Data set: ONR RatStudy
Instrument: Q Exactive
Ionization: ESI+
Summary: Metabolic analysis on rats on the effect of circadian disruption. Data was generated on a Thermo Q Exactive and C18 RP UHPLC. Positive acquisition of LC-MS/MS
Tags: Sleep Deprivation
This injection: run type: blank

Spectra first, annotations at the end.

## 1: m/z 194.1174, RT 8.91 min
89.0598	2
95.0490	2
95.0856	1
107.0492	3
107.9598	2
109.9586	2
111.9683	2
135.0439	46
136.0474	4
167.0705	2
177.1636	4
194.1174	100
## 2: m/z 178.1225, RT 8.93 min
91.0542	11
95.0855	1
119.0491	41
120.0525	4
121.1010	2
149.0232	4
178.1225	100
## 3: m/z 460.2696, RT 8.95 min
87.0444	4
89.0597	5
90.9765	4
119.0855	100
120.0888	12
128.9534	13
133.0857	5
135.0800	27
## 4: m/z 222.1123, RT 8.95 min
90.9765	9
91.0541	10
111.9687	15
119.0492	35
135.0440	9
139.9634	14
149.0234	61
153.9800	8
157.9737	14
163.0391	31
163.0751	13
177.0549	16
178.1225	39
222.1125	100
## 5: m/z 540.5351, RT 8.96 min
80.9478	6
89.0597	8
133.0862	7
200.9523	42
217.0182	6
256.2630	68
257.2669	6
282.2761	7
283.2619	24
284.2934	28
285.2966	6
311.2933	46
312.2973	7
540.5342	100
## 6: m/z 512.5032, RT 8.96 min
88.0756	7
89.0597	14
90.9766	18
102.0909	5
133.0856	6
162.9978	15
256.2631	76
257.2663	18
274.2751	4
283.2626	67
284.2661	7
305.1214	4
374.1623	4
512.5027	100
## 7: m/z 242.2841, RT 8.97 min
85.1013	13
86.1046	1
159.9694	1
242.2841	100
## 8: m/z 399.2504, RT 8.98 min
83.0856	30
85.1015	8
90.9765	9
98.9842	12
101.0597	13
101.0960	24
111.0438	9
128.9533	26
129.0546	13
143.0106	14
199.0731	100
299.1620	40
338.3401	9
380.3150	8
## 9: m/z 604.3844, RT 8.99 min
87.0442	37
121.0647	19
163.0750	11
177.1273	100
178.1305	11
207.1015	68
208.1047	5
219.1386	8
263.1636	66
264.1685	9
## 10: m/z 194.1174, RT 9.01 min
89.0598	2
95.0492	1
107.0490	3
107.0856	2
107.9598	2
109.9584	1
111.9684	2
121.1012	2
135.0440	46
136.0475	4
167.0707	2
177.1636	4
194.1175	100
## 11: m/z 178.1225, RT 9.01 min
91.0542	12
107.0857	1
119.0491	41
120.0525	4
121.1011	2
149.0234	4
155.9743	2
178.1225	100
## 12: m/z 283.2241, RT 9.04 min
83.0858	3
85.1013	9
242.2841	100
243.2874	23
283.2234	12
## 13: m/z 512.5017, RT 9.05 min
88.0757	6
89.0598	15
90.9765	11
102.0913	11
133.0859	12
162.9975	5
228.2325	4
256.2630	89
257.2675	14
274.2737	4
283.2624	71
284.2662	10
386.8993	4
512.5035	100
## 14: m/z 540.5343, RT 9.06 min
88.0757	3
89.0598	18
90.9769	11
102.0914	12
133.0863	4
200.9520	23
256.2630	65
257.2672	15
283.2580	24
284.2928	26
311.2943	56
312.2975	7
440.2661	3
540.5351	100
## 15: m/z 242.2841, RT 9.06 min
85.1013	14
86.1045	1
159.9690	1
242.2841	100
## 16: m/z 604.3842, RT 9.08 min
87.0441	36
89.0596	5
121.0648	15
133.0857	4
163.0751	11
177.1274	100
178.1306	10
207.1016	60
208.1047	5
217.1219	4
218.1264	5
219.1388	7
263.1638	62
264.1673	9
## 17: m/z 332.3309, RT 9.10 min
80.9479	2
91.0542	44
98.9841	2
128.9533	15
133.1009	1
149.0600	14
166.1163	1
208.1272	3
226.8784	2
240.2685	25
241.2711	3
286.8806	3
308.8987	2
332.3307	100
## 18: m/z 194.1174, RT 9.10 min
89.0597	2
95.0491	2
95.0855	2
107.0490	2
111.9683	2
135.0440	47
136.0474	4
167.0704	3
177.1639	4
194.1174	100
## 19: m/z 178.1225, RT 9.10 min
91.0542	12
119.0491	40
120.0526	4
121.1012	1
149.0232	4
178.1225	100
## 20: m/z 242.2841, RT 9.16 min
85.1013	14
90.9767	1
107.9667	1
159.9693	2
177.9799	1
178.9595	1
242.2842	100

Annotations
1 (194.1174): Ion formula C11H16NO2+; adduct and structure open.
Ranked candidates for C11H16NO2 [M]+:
  0.09 (4-carboxyphenyl)methyl-trimethylazanium, C[N+](C)(C)Cc1ccc(C(=O)O)cc1
  0.05 C[N+](C)(C)CC(=O)c1ccc(O)cc1 (in silico)
  0.86 something else
Peaks:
  95.0490 = C6H7O+ (C5H9NO lost)
  107.0492 = C7H7O+ (C4H9NO lost)
  135.0439 = C8H7O2+ (C3H9N lost)
  194.1174 = C11H16NO2+ (precursor)
2 (178.1225): Ion formula C11H16NO+; adduct and structure open.
Ranked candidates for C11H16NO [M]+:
  0.30 trimethyl(phenacyl)azanium, C[N+](C)(C)CC(=O)c1ccccc1
  0.70 something else
Peaks:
  91.0542 = C7H7+ (C4H9NO lost)
  119.0491 = C8H7O+ (C3H9N lost)
  121.1010 = C9H13+ (C2H3NO lost)
  178.1225 = C11H16NO+ (precursor)
3 (460.2696): Not annotated.
4 (222.1123): Ion formula C12H16NO3+; adduct and structure open.
Peaks:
  91.0541 = C7H7+
  119.0492 = C8H7O+
  135.0440 = C8H7O2+ (C4H9NO lost)
  149.0234 = C8H5O3+ (C4H11N lost)
  163.0391 = C9H7O3+ (C3H9N lost)
  163.0751 = C10H11O2+ (C2H5NO lost)
  177.0549 = C10H9O3+ (C2H7N lost)
  178.1225 = C11H16NO+ (CO2 lost)
  222.1125 = C12H16NO3+ (precursor)
5 (540.5351): Ion formula C34H70NO3+; adduct and structure open.
Peaks:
  256.2630 = C16H34NO+
  283.2619 = C18H35O2+
  284.2934 = C18H38NO+
  311.2933 = C20H39O2+
  540.5342 = C34H70NO3+ (precursor)
6 (512.5032): Ion formula C32H66NO3+; adduct and structure open.
Peaks:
  88.0756 = C4H10NO+
  102.0909 = C5H12NO+
  256.2631 = C16H34NO+
  274.2751 = C16H36NO2+
  283.2626 = C18H35O2+
  512.5027 = C32H66NO3+ (precursor)
7 (242.2841): Ion formula C16H36N+; adduct and structure open. Class: Organonitrogen compounds.
Peaks:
  85.1013 = C6H13+
  242.2841 = C16H36N+ (precursor)
8 (399.2504): [M+H]+ of C18H39O7P. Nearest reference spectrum Tri(butoxyethyl)phosphate, CCCCOCCOP(=O)(OCCOCCCC)OCCOCCCC; the fit is partial, so an isomer is as likely.
Peaks:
  83.0856 = C6H11+
  98.9842 = H4O4P+
  101.0960 = C6H13O+
  143.0106 = C2H8O5P+
  199.0731 = C6H16O5P+
  299.1620 = C12H28O6P+
9 (604.3844): Cc1cc(CCC(=O)OCCOCCOCCOC(=O)CCc2cc(C)c(O)c(C(C)(C)C)c2)cc(C(C)(C)C)c1O or a close isomer (C34H50O8, [M+NH4]+). Class: Benzene and substituted derivatives.
Ranked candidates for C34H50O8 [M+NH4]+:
  0.43 Cc1cc(CCC(=O)OCCOCCOCCOC(=O)CCc2cc(C)c(O)c(C(C)(C)C)c2)cc(C(C)(C)C)c1O
  0.57 something else
Peaks:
  87.0442 = C4H7O2+
  121.0647 = C8H9O+
  163.0750 = C10H11O2+
  177.1273 = C12H17O+
  207.1015 = C12H15O3+
  219.1386 = C14H19O2+
  263.1636 = C16H23O3+
10 (194.1174): Ion formula C11H16NO2+; adduct and structure open.
Ranked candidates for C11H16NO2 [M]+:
  0.09 (4-carboxyphenyl)methyl-trimethylazanium, C[N+](C)(C)Cc1ccc(C(=O)O)cc1
  0.05 C[N+](C)(C)CC(=O)c1ccc(O)cc1 (in silico)
  0.86 something else
Peaks:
  107.0490 = C7H7O+ (C4H9NO lost)
  121.1012 = C9H13+ (C2H3NO2 lost)
  135.0440 = C8H7O2+ (C3H9N lost)
  194.1175 = C11H16NO2+ (precursor)
11 (178.1225): Ion formula C11H16NO+; adduct and structure open.
Ranked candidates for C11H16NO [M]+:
  0.30 trimethyl(phenacyl)azanium, C[N+](C)(C)CC(=O)c1ccccc1
  0.70 something else
Peaks:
  91.0542 = C7H7+ (C4H9NO lost)
  119.0491 = C8H7O+ (C3H9N lost)
  121.1011 = C9H13+ (C2H3NO lost)
  178.1225 = C11H16NO+ (precursor)
12 (283.2241): No annotation.
13 (512.5017): Ion formula C32H66NO3+; adduct and structure open.
Peaks:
  88.0757 = C4H10NO+
  102.0913 = C5H12NO+
  228.2325 = C14H30NO+
  256.2630 = C16H34NO+
  274.2737 = C16H36NO2+
  283.2624 = C18H35O2+
  512.5035 = C32H66NO3+ (precursor)
14 (540.5343): Ion formula C34H70NO3+; adduct and structure open.
Peaks:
  88.0757 = C4H10NO+
  102.0914 = C5H12NO+
  256.2630 = C16H34NO+
  284.2928 = C18H38NO+
  311.2943 = C20H39O2+
  540.5351 = C34H70NO3+ (precursor)
15 (242.2841): Ion formula C16H36N+; adduct and structure open. Class: Organonitrogen compounds.
Peaks:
  85.1013 = C6H13+
  242.2841 = C16H36N+ (precursor)
16 (604.3842): Cc1cc(CCC(=O)OCCOCCOCCOC(=O)CCc2cc(C)c(O)c(C(C)(C)C)c2)cc(C(C)(C)C)c1O or a close isomer (C34H50O8, [M+NH4]+). Class: Benzene and substituted derivatives.
Ranked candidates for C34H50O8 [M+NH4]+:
  0.43 Cc1cc(CCC(=O)OCCOCCOCCOC(=O)CCc2cc(C)c(O)c(C(C)(C)C)c2)cc(C(C)(C)C)c1O
  0.57 something else
Peaks:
  87.0441 = C4H7O2+
  121.0648 = C8H9O+
  163.0751 = C10H11O2+
  177.1274 = C12H17O+
  207.1016 = C12H15O3+
  217.1219 = C14H17O2+
  219.1388 = C14H19O2+
  263.1638 = C16H23O3+
17 (332.3309): Ion formula C23H42N+; adduct and structure open. Class: Benzene and substituted derivatives.
Peaks:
  91.0542 = C7H7+
  240.2685 = C16H34N+ (C7H8 lost)
  332.3307 = C23H42N+ (precursor)
18 (194.1174): Ion formula C11H16NO2+; adduct and structure open.
Ranked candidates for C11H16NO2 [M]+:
  0.09 (4-carboxyphenyl)methyl-trimethylazanium, C[N+](C)(C)Cc1ccc(C(=O)O)cc1
  0.05 C[N+](C)(C)CC(=O)c1ccc(O)cc1 (in silico)
  0.86 something else
Peaks:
  95.0491 = C6H7O+ (C5H9NO lost)
  107.0490 = C7H7O+ (C4H9NO lost)
  135.0440 = C8H7O2+ (C3H9N lost)
  194.1174 = C11H16NO2+ (precursor)
19 (178.1225): Ion formula C11H16NO+; adduct and structure open.
Ranked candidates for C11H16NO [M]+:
  0.30 trimethyl(phenacyl)azanium, C[N+](C)(C)CC(=O)c1ccccc1
  0.70 something else
Peaks:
  91.0542 = C7H7+ (C4H9NO lost)
  119.0491 = C8H7O+ (C3H9N lost)
  178.1225 = C11H16NO+ (precursor)
20 (242.2841): Ion formula C16H36N+; adduct and structure open. Class: Organonitrogen compounds.
Peaks:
  85.1013 = C6H13+
  242.2842 = C16H36N+ (precursor)
